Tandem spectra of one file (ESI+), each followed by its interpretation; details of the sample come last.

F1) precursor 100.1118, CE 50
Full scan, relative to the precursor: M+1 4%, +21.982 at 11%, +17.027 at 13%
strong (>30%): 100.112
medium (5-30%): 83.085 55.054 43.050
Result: The ion is C6H14N+. Estimated probability 1.00. Retention 921 s.
Assigned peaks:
  m/z 100.112 C6H14N+ (precursor)
  m/z 83.085 C6H11+ loss of NH3
  m/z 55.054 C4H7+ loss of C2H7N

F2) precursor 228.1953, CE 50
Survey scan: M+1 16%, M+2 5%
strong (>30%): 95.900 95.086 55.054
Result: The ion is C13H26NO2+. Estimated probability 0.98. Retention 921 s.
Assigned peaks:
  m/z 95.086 C7H11+
  m/z 55.054 C4H7+

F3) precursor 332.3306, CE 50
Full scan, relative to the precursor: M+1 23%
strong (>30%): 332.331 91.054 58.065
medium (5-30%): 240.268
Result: The ion is C23H42N+. Likely class: Benzene and substituted derivatives. Estimated probability 1.00. Retention 922 s.
Assigned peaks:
  m/z 332.331 C23H42N+ (precursor)
  m/z 240.268 C16H34N+ loss of C7H8
  m/z 91.054 C7H7+
  m/z 58.065 C3H8N+

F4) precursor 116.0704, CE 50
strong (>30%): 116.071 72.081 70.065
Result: C5H10NO2+; most likely C5H9NO2 as [M+H]+. No structure assigned. Estimated probability 0.95. Retention 922 s.
Possible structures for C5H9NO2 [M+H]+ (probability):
  Proline, O=C(O)C1CCCN1: 0.14
  3,5-dimethyl-1,3-oxazolidin-2-one, CC1CN(C)C(=O)O1: 0.05
  none of these: 0.81
Assigned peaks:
  m/z 116.071 C5H10NO2+ (precursor)
  m/z 72.081 C4H10N+ loss of CO2
  m/z 70.065 C4H8N+ loss of CH2O2

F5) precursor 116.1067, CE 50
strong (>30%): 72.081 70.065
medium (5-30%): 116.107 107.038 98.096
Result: The ion is C6H14NO+. Estimated probability 1.00. Retention 923 s.
Assigned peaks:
  m/z 116.107 C6H14NO+ (precursor)
  m/z 98.096 C6H12N+ loss of H2O
  m/z 72.081 C4H10N+ loss of C2H4O
  m/z 70.065 C4H8N+ loss of C2H6O

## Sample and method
Acquired on: Thermo Orbitrap Exploris 240
Run type: blank
Data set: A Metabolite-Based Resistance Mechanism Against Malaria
